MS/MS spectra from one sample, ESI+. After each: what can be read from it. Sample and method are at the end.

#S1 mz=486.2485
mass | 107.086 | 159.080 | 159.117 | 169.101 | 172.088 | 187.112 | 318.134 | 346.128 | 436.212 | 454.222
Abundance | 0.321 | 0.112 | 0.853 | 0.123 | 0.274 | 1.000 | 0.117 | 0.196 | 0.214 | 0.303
ion | C8H11+ | C11H11O+ | C12H15+ | C13H13+ | C12H12O+• | C13H15O+ | C17H20NO5+ | C18H20NO6+ | C26H30NO5+ (loss of CH6O2) | C26H32NO6+ (loss of CH4O)
What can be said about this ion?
Ion C27H36NO7+, likely [M+H]+ of C27H35NO7; structure open. Confidence 0.95. Retention time: 4.0 min.

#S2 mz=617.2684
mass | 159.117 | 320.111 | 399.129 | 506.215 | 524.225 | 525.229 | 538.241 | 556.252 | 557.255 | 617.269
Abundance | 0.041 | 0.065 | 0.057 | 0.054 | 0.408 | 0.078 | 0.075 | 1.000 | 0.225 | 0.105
ion | C12H15+ | C14H19NNaO6+ | C18H23O10+ | - | - | - | C28H37NNaO8+ (loss of CH5NO3) | C28H39NNaO9+ (loss of CH3NO2) | - | C29H42N2NaO11+ (precursor)
What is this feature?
Ion C29H42N2NaO11+, likely [M+Na]+ of C29H42N2O11; structure open. Confidence 0.98. Retention time: 4.2 min.

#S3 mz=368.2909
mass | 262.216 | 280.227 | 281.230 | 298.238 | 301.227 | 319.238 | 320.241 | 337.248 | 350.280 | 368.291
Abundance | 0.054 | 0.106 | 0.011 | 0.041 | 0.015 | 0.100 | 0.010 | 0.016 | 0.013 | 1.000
ion | C17H28NO+ | C17H30NO2+ (loss of C3H8N2O) | - | C17H32NO3+ (loss of C3H6N2) | C19H29N2O+ (loss of CH9NO2) | C19H31N2O2+ (loss of CH7NO) | - | C19H33N2O3+ (loss of CH5N) | C20H36N3O2+ (loss of H2O) | C20H38N3O3+ (precursor)
Identity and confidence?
Ion C20H38N3O3+, likely [M+H]+ of C20H37N3O3; structure open. Likely class: Prenol lipids. Confidence 0.90. Retention time: 4.2 min.
Structure candidates for C20H37N3O3 [M+H]+, most likely first: C=C(CCCO)C1CCC(C)(O)C2CCC(O)(CCNC(=N)NC)C2C1 (36%); none of these (64%)

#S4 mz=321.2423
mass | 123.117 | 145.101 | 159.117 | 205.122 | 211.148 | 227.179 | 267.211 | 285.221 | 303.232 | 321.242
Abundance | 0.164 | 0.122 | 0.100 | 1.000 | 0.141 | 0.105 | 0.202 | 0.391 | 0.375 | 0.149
ion | C9H15+ | C11H13+ | C12H15+ | C13H17O2+ | - | C17H23+ (loss of C3H10O3) | C20H27+ (loss of 3 H2O) | C20H29O+ (loss of 2 H2O) | C20H31O2+ (loss of H2O) | C20H33O3+ (precursor)
What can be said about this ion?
Composition C20H33O3+; not identified further. Confidence 1.00. Retention time: 4.0 min.

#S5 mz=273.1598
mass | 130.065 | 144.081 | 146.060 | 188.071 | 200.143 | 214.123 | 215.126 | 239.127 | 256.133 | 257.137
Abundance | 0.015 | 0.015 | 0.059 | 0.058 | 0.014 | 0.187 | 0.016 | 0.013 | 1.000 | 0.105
ion | C9H8N+ | C10H10N+ | C9H8NO+ | C11H10NO2+ (loss of C5H11N) | - | C14H16NO+ (loss of C2H5NO) | - | - | C16H18NO2+ (loss of NH3) | -
What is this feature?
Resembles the [M+H]+ spectrum of Tryptophan butyl ester (CCCCOC(=O)C(N)Cc1c[nH]c2ccccc12, m/z 261.1598); the precursor differs by +C. Ion C16H21N2O2+, neutral C16H20N2O2. The formula is firmer than the structure. Retention time: 4.1 min.

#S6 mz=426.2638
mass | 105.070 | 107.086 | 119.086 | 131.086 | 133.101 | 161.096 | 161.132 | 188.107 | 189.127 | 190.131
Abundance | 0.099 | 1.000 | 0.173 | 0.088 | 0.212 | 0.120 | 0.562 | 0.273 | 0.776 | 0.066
ion | C8H9+ | C8H11+ | C9H11+ | C10H11+ | C10H13+ | C11H13O+ | C12H17+ | C12H14NO+ | C13H17O+ | -
What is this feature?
Composition C26H36NO4+; not identified further. Confidence 1.00. Retention time: 4.1 min.

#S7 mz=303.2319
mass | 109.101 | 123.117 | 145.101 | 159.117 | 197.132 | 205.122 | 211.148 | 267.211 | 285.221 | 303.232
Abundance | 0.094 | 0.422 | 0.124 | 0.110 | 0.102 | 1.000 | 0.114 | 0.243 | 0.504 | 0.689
ion | C8H13+ | C9H15+ | C11H13+ | C12H15+ | - | C13H17O2+ (loss of C7H14) | - | C20H27+ (loss of 2 H2O) | C20H29O+ (loss of H2O) | C20H31O2+ (precursor)
Which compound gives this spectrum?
Composition C20H31O2+; not identified further. Confidence 1.00. Co-elutes with S4, which gives this ion as a fragment: possibly formed in the source. Retention time: 4.0 min.

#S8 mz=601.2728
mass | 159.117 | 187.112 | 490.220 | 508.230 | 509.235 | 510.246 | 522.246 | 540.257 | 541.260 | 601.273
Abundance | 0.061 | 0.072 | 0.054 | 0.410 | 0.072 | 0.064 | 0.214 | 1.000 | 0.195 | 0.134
ion | C12H15+ | C13H15O+ | - | - | - | - | C28H37NNaO7+ (loss of CH5NO3) | C28H39NNaO8+ (loss of CH3NO2) | - | C29H42N2NaO10+ (precursor)
Best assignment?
Ion C29H42N2NaO10+, likely [M+Na]+ of C29H42N2O10; structure open. Confidence 0.95. Retention time: 3.8 min.

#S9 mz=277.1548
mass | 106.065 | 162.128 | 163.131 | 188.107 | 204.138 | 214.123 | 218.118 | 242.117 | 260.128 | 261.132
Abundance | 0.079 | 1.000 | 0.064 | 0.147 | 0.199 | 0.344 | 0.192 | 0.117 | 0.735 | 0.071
ion | C7H8N+ | C11H16N+ | - | C12H14NO+ (loss of C3H7NO2) | C13H18NO+ (loss of C2H3NO2) | C14H16NO+ (loss of CH5NO2) | C13H16NO2+ (loss of C2H5NO) | C15H16NO2+ (loss of H2O + NH3) | C15H18NO3+ (loss of NH3) | -
What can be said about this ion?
Ion C15H21N2O3+, likely [M+H]+ of C15H20N2O3; structure open. Confidence 0.95. Retention time: 3.8 min.

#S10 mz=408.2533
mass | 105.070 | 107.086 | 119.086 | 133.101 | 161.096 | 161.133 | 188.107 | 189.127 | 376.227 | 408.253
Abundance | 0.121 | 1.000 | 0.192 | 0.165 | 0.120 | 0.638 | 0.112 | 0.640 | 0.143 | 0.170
ion | C8H9+ | C8H11+ | C9H11+ | C10H13+ | C11H13O+ | C12H17+ | C12H14NO+ | C13H17O+ | C25H30NO2+ (loss of CH4O) | C26H34NO3+ (precursor)
What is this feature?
Composition C26H34NO3+; not identified further. Confidence 0.98. Retention time: 4.2 min.

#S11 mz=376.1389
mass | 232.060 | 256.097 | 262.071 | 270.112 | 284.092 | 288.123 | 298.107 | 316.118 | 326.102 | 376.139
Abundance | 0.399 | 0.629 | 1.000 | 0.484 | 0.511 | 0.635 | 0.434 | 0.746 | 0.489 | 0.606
ion | C12H10NO4+ | C15H14NO3+ | C13H12NO5+ | C16H16NO3+ | C16H14NO4+ (loss of C3H8O3) | C16H18NO4+ (loss of C3H4O3) | C17H16NO4+ (loss of C2H6O3) | C17H18NO5+ (loss of C2H4O2) | C18H16NO5+ (loss of CH6O2) | C19H22NO7+ (precursor)
What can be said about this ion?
Ion C19H22NO7+, likely [M+H]+ of C19H21NO7; structure open. Confidence 0.96. Retention time: 4.2 min.

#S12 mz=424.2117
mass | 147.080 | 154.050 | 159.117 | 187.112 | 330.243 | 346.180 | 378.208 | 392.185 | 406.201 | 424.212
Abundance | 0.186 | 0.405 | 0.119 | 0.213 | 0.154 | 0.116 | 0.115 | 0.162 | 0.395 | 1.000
ion | C10H11O+ | C7H8NO3+ | C12H15+ | C13H15O+ | - | C23H24NO2+ (loss of C2H6O3) | C24H28NO3+ (loss of CH2O2) | C24H26NO4+ (loss of CH4O) | C25H28NO4+ (loss of H2O) | C25H30NO5+ (precursor)
What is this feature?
Composition C25H30NO5+; not identified further. Confidence 0.97. Retention time: 3.9 min.

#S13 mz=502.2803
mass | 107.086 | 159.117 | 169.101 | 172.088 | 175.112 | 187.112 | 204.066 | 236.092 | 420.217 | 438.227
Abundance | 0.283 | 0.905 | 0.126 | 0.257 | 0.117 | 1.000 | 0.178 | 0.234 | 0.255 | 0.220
ion | C8H11+ | C12H15+ | C13H13+ | C12H12O+• | C12H15O+ | C13H15O+ | C11H10NO3+ | C12H14NO4+ | C26H30NO4+ (loss of C2H10O3) | C26H32NO5+ (loss of C2H8O2)
Best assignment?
Ion C28H40NO7+, likely [M+H]+ of C28H39NO7; structure open. Confidence 0.91. Retention time: 4.1 min.

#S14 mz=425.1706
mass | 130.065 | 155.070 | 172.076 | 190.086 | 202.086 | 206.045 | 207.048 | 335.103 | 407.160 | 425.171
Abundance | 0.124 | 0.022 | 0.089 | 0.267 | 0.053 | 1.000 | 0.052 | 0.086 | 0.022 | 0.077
ion | C9H8N+ | - | C11H10NO+ | C11H12NO2+ | C12H12NO2+ | C10H8NO4+ | - | C19H15N2O4+ (loss of C4H10O2) | - | C23H25N2O6+ (precursor)
Which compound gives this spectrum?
Best ion formula, uncertain: C23H25N2O6+. Confidence 0.68. Retention time: 4.0 min.

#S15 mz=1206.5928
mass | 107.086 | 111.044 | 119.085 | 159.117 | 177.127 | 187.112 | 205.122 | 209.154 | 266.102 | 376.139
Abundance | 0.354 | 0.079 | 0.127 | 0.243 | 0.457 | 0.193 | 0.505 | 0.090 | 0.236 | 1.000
ion | C8H11+ | C6H7O2+ | C9H11+ | C12H15+ | C12H17O+ | C13H15O+ | C13H17O2+ | C13H21O2+ | - | -
Best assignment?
Ion C58H88N5O22+, likely [2M+NH4]+ of C29H42N2O11; structure open. Another ion of the same compound would help confirm this. Confidence 0.91. Retention time: 4.2 min.

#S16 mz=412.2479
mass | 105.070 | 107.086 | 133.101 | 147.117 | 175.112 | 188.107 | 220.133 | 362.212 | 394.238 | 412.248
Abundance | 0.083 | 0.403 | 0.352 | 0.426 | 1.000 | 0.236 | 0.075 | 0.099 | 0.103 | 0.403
ion | C8H9+ | C8H11+ | C10H13+ | C11H15+ | C12H15O+ | C12H14NO+ | C13H18NO2+ | C24H28NO2+ (loss of CH6O2) | C25H32NO3+ (loss of H2O) | C25H34NO4+ (precursor)
Best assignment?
Composition C25H34NO4+; not identified further. Confidence 0.99. Retention time: 3.9 min.

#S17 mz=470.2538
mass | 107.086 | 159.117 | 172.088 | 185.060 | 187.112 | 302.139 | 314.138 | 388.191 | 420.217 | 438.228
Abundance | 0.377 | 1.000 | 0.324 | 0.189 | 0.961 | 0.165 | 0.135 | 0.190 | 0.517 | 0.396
ion | C8H11+ | C12H15+ | C12H12O+• | C12H9O2+ | C13H15O+ | C17H20NO4+ | C18H20NO4+ | C25H26NO3+ (loss of C2H10O3) | C26H30NO4+ (loss of CH6O2) | C26H32NO5+ (loss of CH4O)
Identity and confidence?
Composition C27H36NO6+; not identified further. Confidence 0.96. Retention time: 4.1 min.

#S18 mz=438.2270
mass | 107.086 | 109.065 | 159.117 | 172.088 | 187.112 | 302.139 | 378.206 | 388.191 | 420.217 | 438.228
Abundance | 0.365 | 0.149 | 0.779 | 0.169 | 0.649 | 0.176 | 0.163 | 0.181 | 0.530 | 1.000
ion | C8H11+ | C7H9O+ | C12H15+ | C12H12O+• | C13H15O+ | C17H20NO4+ | C24H28NO3+ (loss of C2H4O2) | C25H26NO3+ (loss of CH6O2) | C26H30NO4+ (loss of H2O) | C26H32NO5+ (precursor)
Best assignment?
Composition C26H32NO5+; not identified further. Confidence 0.99. Retention time: 4.1 min.

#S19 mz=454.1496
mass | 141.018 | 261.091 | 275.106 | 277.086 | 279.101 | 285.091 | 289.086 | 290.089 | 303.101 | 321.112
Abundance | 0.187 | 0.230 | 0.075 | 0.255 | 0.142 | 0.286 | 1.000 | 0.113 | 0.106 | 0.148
ion | C6H5O4+ | C18H13O2+ | C19H15O2+ | C18H13O3+ | C18H15O3+ | C20H13O2+ | C19H13O3+ | - | C20H15O3+ | C20H17O4+
Identity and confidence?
Ion C24H24NO8+, likely [M+NH4]+ of C24H20O8; structure open. Confidence 0.99. Retention time: 4.2 min.
Structure candidates for C24H20O8 [M+NH4]+, most likely first: Terfestatin C, O=C(O)C1=CC(O)C(O)C(Oc2c(-c3ccccc3)cc(O)c(-c3ccccc3)c2O)O1 (8%); O=C(O)C1=CC(O)C(O)C(Oc2cc(-c3ccccc3)c(O)c(O)c2-c2ccccc2)O1 (in silico) (4%); none of these (88%)

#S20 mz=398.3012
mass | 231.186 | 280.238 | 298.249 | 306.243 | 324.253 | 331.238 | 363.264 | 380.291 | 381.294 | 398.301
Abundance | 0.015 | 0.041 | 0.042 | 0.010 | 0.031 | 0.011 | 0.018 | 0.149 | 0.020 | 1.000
ion | - | C16H30N3O+ | C16H32N3O2+ | C19H32NO2+ (loss of C2H8N2O2) | C19H34NO3+ (loss of C2H6N2O) | C20H31N2O2+ (loss of CH9NO2) | C21H35N2O3+ (loss of H2O + NH3) | C21H38N3O3+ (loss of H2O) | - | C21H40N3O4+ (precursor)
What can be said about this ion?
Ion C21H40N3O4+, likely [M+H]+ of C21H39N3O4; structure open. Confidence 0.91. Retention time: 3.9 min.

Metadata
Organism: Streptomyces sp.
Acquired on: Q Exactive
Extract: methanol
Method: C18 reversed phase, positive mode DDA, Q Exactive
Time: 14 days
Material: culture extract
Medium: ISP-2 agar
Data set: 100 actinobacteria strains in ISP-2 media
